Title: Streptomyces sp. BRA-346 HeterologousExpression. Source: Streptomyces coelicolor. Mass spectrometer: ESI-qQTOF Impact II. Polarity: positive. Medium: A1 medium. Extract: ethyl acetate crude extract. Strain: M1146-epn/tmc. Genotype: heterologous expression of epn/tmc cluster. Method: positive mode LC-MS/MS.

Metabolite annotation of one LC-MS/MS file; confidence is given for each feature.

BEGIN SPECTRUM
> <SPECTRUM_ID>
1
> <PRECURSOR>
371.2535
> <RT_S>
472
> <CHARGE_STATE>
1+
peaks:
60.0446 | 113 "C2H6NO+"
67.0545 | 58 "C5H7+"
81.0702 | 64 "C6H9+"
84.0808 | 999 "C5H10N+"
95.0851 | 169 "C7H11+"
102.0551 | 197 "C4H8NO2+"
109.1010 | 463 "C8H13+"
123.0805 | 164 "C8H11O+"
140.1068 | 65 "C8H14NO+"
141.0908 | 303 "C8H13O2+"
153.1021 | 95 "C8H13N2O+"
158.1176 | 503 "C8H16NO2+"
186.1480 | 186 "C10H20NO2+"
196.1329 | 701 "C11H18NO2+"
209.1282 | 160 "C11H17N2O2+"
213.1592 | 143 "C11H21N2O2+"
214.1433 | 580 "C11H20NO3+"
227.1383 | 229 "C11H19N2O3+"
335.2324 | 275 "C19H31N2O3+"
337.2468 | 68
353.2426 | 520 "C19H33N2O4+"
354.2467 | 78
END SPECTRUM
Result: Likely formula C19H34N2O5 ([M+H]+, ion C19H35N2O5+). Confidence 0.90.

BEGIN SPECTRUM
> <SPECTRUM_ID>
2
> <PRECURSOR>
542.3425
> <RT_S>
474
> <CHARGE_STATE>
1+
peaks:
60.0447 | 102 "C2H6NO+"
100.0395 | 316 "C4H6NO2+"
111.0803 | 73 "C7H11O+"
123.1164 | 158 "C9H15+"
138.0914 | 51 "C8H12NO+"
139.0743 | 126 "C8H11O2+"
142.0864 | 57 "C7H12NO2+"
156.1014 | 999 "C8H14NO2+"
157.1046 | 65
174.1119 | 88 "C8H16NO3+"
210.1481 | 176 "C12H20NO2+"
227.1754 | 71 "C12H23N2O2+"
228.1584 | 388 "C12H22NO3+"
242.1013 | 78 "C11H16NO5+"
245.1857 | 176 "C12H25N2O3+"
315.1888 | 120 "C15H27N2O5+"
365.2423 | 390 "C20H33N2O4+"
366.2436 | 53
383.2531 | 810 "C20H35N2O5+"
384.2556 | 127
401.2623 | 143 "C20H37N2O6+"
542.3414 | 593 "precursor"
END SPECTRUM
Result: Likely formula C27H47N3O8 ([M+H]+, ion C27H48N3O8+). Confidence 0.94.

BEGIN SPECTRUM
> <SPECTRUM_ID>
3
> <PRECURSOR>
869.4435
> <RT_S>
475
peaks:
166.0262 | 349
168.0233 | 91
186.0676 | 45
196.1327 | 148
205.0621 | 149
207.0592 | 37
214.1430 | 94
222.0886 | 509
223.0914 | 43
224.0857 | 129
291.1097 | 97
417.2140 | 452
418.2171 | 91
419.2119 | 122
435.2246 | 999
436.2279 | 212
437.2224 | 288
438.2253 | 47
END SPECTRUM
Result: Unassigned.

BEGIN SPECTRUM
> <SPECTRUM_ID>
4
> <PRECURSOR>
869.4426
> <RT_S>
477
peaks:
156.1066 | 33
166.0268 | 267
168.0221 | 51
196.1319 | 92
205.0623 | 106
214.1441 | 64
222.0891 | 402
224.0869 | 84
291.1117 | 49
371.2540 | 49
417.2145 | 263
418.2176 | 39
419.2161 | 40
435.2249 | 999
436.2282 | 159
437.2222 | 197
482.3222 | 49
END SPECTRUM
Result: Unknown.

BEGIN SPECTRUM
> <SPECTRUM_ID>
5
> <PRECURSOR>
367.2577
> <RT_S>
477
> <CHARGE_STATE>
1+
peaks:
60.0435 | 101 "C2H6NO+"
67.0536 | 75 "C5H7+"
81.0701 | 373 "C6H9+"
84.0810 | 86 "C5H10N+"
93.0698 | 126 "C7H9+"
94.0668 | 64
95.0858 | 219 "C7H11+"
100.0778 | 77
109.1005 | 96 "C8H13+"
123.0803 | 266 "C8H11O+"
123.1163 | 216 "C9H15+"
137.0958 | 231 "C9H13O+"
138.1276 | 87 "C9H16N+"
139.1120 | 90 "C9H15O+"
140.1066 | 999 "C8H14NO+"
154.1219 | 141 "C9H16NO+"
192.1020 | 101 "C11H14NO2+"
196.1344 | 89 "C11H18NO2+"
209.1283 | 743 "C11H17N2O2+"
210.1476 | 469 "C12H20NO2+"
349.2480 | 348 "C20H33N2O3+"
350.2529 | 81
END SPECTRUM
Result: Tentative composition C20H35N2O4+. Confidence 0.61.

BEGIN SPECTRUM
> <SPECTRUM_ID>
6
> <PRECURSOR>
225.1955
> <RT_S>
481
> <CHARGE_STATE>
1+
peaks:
55.0549 | 16 "C4H7+"
61.0400 | 8
83.0856 | 37 "C6H11+ from *C1CCCCC1"
100.1121 | 253 "C6H14N+ from *NC1CCCCC1"
101.1156 | 10
143.1179 | 249 "C7H15N2O+ from *NC(=O)NC1CCCCC1"
144.1205 | 13
166.9852 | 9
167.9925 | 9
225.1960 | 999 "precursor"
END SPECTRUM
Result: Dicyclohexylurea, O=C(NC1CCCCC1)NC1CCCCC1; C13H24N2O, [M+H]+. No standard was run. Class: Organic carbonic acids and derivatives. Confidence 0.96.
Structure candidates for C13H24N2O [M+H]+, most likely first: Dicyclohexylurea, O=C(NC1CCCCC1)NC1CCCCC1, p=96% | other, p=4%

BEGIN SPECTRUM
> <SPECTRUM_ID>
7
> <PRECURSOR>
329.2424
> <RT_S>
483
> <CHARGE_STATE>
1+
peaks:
60.0446 | 106 "C2H6NO+"
81.0696 | 142 "C6H9+"
84.0800 | 72 "C5H10N+"
85.0642 | 38
102.0914 | 999 "C5H12NO+"
116.1075 | 58 "C6H14NO+"
123.1163 | 97 "C9H15+"
171.1102 | 35
189.1238 | 97 "C8H17N2O3+"
200.1636 | 70 "C11H22NO2+"
228.1589 | 120 "C12H22NO3+"
311.2348 | 125 "C17H31N2O3+"
END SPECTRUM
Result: C17H33N2O4+ fits the precursor and fragments; [M+H]+ of C17H32N2O4. Structure not assigned.

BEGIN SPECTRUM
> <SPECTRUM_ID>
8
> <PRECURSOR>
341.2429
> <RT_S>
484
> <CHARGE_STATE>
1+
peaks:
60.0450 | 79 "C2H6NO+"
67.0543 | 37
72.0445 | 224 "C3H6NO+"
83.0851 | 47 "C6H11+"
87.0555 | 36
93.0701 | 34
109.1012 | 298 "C8H13+"
111.0806 | 673 "C7H11O+"
112.0837 | 43
128.1070 | 999 "C7H14NO+"
129.1111 | 49
179.1166 | 35
186.1488 | 200 "C10H20NO2+"
196.1326 | 339 "C11H18NO2+"
197.1290 | 336 "C10H17N2O2+"
213.1598 | 46 "C11H21N2O2+"
214.1441 | 255 "C11H20NO3+"
215.1399 | 97 "C10H19N2O3+"
323.2325 | 247 "C18H31N2O3+"
END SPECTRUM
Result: Likely formula C18H32N2O4 ([M+H]+, ion C18H33N2O4+). Confidence 0.83.

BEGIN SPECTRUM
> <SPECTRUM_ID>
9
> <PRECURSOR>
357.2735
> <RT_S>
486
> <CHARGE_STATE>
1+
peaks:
81.0697 | 31
88.0754 | 405 "C4H10NO+"
102.0912 | 147 "C5H12NO+"
109.1010 | 358 "C8H13+"
126.1277 | 77 "C8H16N+"
127.1121 | 52 "C8H15O+"
139.0862 | 85 "C7H11N2O+"
144.1380 | 59 "C8H18NO+"
182.1171 | 49 "C10H16NO2+"
186.1485 | 36
195.1486 | 169 "C11H19N2O+"
196.1324 | 265 "C11H18NO2+"
213.1589 | 112 "C11H21N2O2+"
214.1432 | 94 "C11H20NO3+"
321.2527 | 999 "C19H33N2O2+"
322.2563 | 158
339.2629 | 351 "C19H35N2O3+"
340.2674 | 65
END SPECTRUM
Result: Likely formula C19H36N2O4 ([M+H]+, ion C19H37N2O4+). Class: Carboxylic acids and derivatives. Confidence 0.96.

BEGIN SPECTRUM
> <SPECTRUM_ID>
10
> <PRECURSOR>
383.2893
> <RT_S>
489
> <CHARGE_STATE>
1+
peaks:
60.0446 | 67 "C2H6NO+"
81.0695 | 231 "C6H9+"
84.0807 | 734 "C5H10N+"
87.0561 | 50 "C3H7N2O+"
95.0854 | 100 "C7H11+"
97.0389 | 133 "C4H5N2O+"
100.0764 | 44 "C5H10NO+"
102.0548 | 88 "C4H8NO2+"
111.0541 | 94 "C5H7N2O+"
123.0802 | 70 "C8H11O+"
123.1166 | 308 "C9H15+"
141.0905 | 132 "C8H13O2+"
158.1173 | 235 "C8H16NO2+"
200.1656 | 40
210.1481 | 248 "C12H20NO2+"
225.1586 | 163 "C12H21N2O2+"
227.1373 | 110 "C11H19N2O3+"
228.1584 | 160 "C12H22NO3+"
349.2470 | 73 "C20H33N2O3+"
365.2781 | 999 "C21H37N2O3+"
366.2834 | 146
367.2581 | 190 "C20H35N2O4+"
END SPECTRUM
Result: Tentative composition C21H39N2O4+. Confidence 0.84.

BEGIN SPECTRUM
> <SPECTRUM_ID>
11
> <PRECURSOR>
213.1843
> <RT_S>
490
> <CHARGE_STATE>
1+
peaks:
57.0711 | 54 "C4H9+"
67.0550 | 107 "C5H7+"
69.0694 | 47 "C5H9+"
71.0863 | 51 "C5H11+"
79.0533 | 185 "C6H7+"
81.0701 | 851 "C6H9+"
83.0492 | 153 "C5H7O+"
83.0862 | 132 "C6H11+"
91.0561 | 46
93.0711 | 56 "C7H9+"
95.0860 | 178 "C7H11+"
97.0654 | 46 "C6H9O+"
97.1019 | 74 "C7H13+"
101.0591 | 61 "C5H9O2+"
107.0867 | 51 "C8H11+"
109.1029 | 85
121.0995 | 69
123.1165 | 999 "C9H15+"
124.1205 | 90
135.1179 | 43 "C10H15+"
213.1833 | 597 "precursor"
END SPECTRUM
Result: Composition C13H25O2+; not identified further. Confidence 1.00.

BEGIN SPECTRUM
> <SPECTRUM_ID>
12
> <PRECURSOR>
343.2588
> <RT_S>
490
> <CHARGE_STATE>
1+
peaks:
95.0850 | 88 "C7H11+"
144.1379 | 999 "C8H18NO+"
145.1407 | 62
158.1534 | 634 "C9H20NO+"
159.1573 | 35
172.1325 | 38
200.1277 | 60 "C10H18NO3+"
231.1694 | 43 "C11H23N2O3+"
325.2475 | 128 "C18H33N2O3+"
END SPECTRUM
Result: Likely formula C18H34N2O4 ([M+H]+, ion C18H35N2O4+). Confidence 0.98.

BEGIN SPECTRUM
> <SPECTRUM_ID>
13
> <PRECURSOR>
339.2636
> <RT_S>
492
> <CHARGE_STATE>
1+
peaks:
74.0602 | 67 "C3H8NO+"
79.0213 | 253
80.0239 | 50
81.0170 | 112
81.0697 | 191 "C6H9+"
84.0451 | 57 "C4H6NO+"
95.0855 | 279 "C7H11+"
112.1128 | 45 "C7H14N+"
123.1168 | 135 "C9H15+"
125.0708 | 138 "C6H9N2O+"
181.1333 | 727 "C10H17N2O+"
182.1368 | 39
199.1446 | 75 "C10H19N2O2+"
210.1479 | 141 "C12H20NO2+"
321.2526 | 999 "C19H33N2O2+"
322.2573 | 94
339.2617 | 53 "precursor"
END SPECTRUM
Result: Tentative composition C19H35N2O3+. Confidence 0.65.

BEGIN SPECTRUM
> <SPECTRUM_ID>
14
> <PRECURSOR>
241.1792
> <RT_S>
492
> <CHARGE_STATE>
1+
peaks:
67.0545 | 226 "C5H7+"
79.0541 | 242 "C6H7+"
81.0697 | 521 "C6H9+"
91.0537 | 264 "C7H7+"
93.0698 | 297 "C7H9+"
95.0854 | 829 "C7H11+"
105.0698 | 151 "C8H9+"
107.0853 | 268 "C8H11+"
109.1007 | 521 "C8H13+"
121.1011 | 185 "C9H13+"
123.1166 | 145 "C9H15+"
129.0540 | 123 "C6H9O3+"
141.0908 | 279 "C8H13O2+"
153.0908 | 132 "C9H13O2+"
155.1073 | 144 "C9H15O2+"
157.0855 | 330 "C8H13O3+"
167.1063 | 507 "C10H15O2+"
171.1013 | 628 "C9H15O3+"
181.1217 | 218 "C11H17O2+"
185.1166 | 482 "C10H17O3+"
223.1686 | 999 "C14H23O2+"
224.1718 | 116
END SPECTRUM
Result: Composition C14H25O3+; not identified further. Confidence 0.99.

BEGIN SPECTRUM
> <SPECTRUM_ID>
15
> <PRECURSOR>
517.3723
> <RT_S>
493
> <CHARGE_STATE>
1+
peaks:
95.0851 | 87 "C7H11+"
109.1006 | 63 "C8H13+"
141.0905 | 99 "C8H13O2+"
155.1059 | 98 "C9H15O2+"
157.0853 | 63 "C8H13O3+"
167.1060 | 92 "C10H15O2+"
169.1218 | 35
171.1009 | 194 "C9H15O3+"
181.1215 | 45 "C11H17O2+"
185.1163 | 176 "C10H17O3+"
199.1320 | 32
223.1684 | 628 "C14H23O2+"
224.1718 | 90
241.1790 | 999 "C14H25O3+"
242.1822 | 165
259.1893 | 427 "C14H27O4+"
260.1925 | 62
END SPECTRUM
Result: Composition C28H53O8+; not identified further. Confidence 0.98.

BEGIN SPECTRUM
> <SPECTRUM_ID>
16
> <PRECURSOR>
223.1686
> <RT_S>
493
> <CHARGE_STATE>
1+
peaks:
79.0539 | 274 "C6H7+"
81.0696 | 140 "C6H9+"
91.0537 | 444 "C7H7+"
93.0695 | 268 "C7H9+"
95.0492 | 102 "C6H7O+"
95.0844 | 150 "C7H11+"
105.0432 | 110
105.0696 | 251 "C8H9+"
107.0847 | 258 "C8H11+"
119.0851 | 164 "C9H11+"
121.1012 | 143 "C9H13+"
135.0797 | 93 "C9H11O+"
145.1003 | 114 "C11H13+"
147.1161 | 98 "C11H15+"
149.0962 | 95 "C10H13O+"
149.1324 | 154 "C11H17+"
161.1329 | 137 "C12H17+"
167.0725 | 169
167.1064 | 208 "C10H15O2+"
192.0685 | 147
205.1573 | 125 "C14H21O+"
223.1687 | 999 "precursor"
END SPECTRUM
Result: Composition C14H23O2+; not identified further. Confidence 1.00. Co-elutes with 14, which gives this ion as a fragment: possibly formed in the source.

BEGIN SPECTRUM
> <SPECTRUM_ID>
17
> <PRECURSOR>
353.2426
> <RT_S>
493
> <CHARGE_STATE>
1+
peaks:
60.0437 | 41 "C2H6NO+"
95.0849 | 287 "C7H11+"
98.0594 | 999 "C5H8NO+"
99.0635 | 43
100.0759 | 49 "C5H10NO+"
109.1010 | 41 "C8H13+"
122.0724 | 58
137.0952 | 337 "C9H13O+"
144.1375 | 291 "C8H18NO+"
154.1219 | 781 "C9H16NO+"
155.1250 | 43
172.1323 | 89 "C9H18NO2+"
182.1168 | 186 "C10H16NO2+"
200.1271 | 130 "C10H18NO3+"
223.1421 | 65 "C12H19N2O2+"
335.2329 | 79 "C19H31N2O3+"
END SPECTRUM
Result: Tentative composition C19H33N2O4+. Confidence 0.77.

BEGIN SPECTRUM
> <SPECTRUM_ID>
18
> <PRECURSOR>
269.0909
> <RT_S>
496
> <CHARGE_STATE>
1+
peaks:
128.0501 | 49 "C9H6N+"
154.0645 | 585 "C11H8N+"
155.0616 | 128 "C10H7N2+"
181.0753 | 626 "C12H9N2+"
182.0768 | 54
209.0699 | 209 "C13H9N2O+"
227.0808 | 999 "C13H11N2O2+"
228.0838 | 84
237.0651 | 125 "C14H9N2O2+"
255.0752 | 543 "C14H11N2O3+"
256.0786 | 77
END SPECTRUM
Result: Likely formula C15H12N2O3 ([M+H]+, ion C15H13N2O3+). Class: Harmala alkaloids. Confidence 0.99.
Structure candidates for C15H12N2O3 [M+H]+, most likely first: COC(=O)c1cc2c([nH]c3ccccc32)c(C(C)=O)n1, p=14% | COC(=O)c1cc2c([nH]c3ccccc32)c(C=CO)n1 (in silico), p=9% | COC(=O)c1nc(C=O)c2[nH]c3ccccc3c2c1C, p=6% | other, p=71%

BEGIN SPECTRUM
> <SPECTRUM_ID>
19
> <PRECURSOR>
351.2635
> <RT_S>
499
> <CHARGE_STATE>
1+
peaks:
67.0543 | 78 "C5H7+"
79.0544 | 78 "C6H7+"
82.0641 | 91 "C5H8N+"
84.0798 | 204 "C5H10N+"
93.0691 | 601 "C7H9+"
95.0723 | 124
95.0847 | 127 "C7H11+"
96.0796 | 142 "C6H10N+"
98.0589 | 384 "C5H8NO+"
100.0746 | 263 "C5H10NO+"
109.1006 | 877 "C8H13+"
121.1006 | 874 "C9H13+"
137.0947 | 124 "C9H13O+"
138.1271 | 839 "C9H16N+"
151.0874 | 85 "C8H11N2O+"
154.1218 | 332 "C9H16NO+"
182.1137 | 107
196.1326 | 568 "C11H18NO2+"
207.1494 | 333 "C12H19N2O+"
333.2532 | 999 "C20H33N2O2+"
334.2517 | 95
351.2634 | 124 "precursor"
END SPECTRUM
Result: Tentative composition C20H35N2O3+. Confidence 0.90.

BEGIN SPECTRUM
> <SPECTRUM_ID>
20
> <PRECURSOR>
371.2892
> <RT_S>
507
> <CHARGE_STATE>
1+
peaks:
81.0698 | 75 "C6H9+"
84.0807 | 92 "C5H10N+"
88.0759 | 33
102.0910 | 802 "C5H12NO+"
109.1009 | 234 "C8H13+"
123.1165 | 163 "C9H15+"
140.1427 | 69 "C9H18N+"
141.1273 | 59 "C9H17O+"
153.1013 | 66 "C8H13N2O+"
158.1537 | 66 "C9H20NO+"
186.1482 | 36
196.1323 | 252 "C11H18NO2+"
209.1640 | 102 "C12H21N2O+"
210.1473 | 34
213.1581 | 36
214.1432 | 123 "C11H20NO3+"
227.1751 | 82 "C12H23N2O2+"
279.2061 | 35
335.2681 | 999 "C20H35N2O2+"
336.2714 | 193
353.2786 | 443 "C20H37N2O3+"
354.2822 | 75
END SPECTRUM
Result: Composition C20H39N2O4+; not identified further. Class: Carboxylic acids and derivatives. Confidence 0.98.
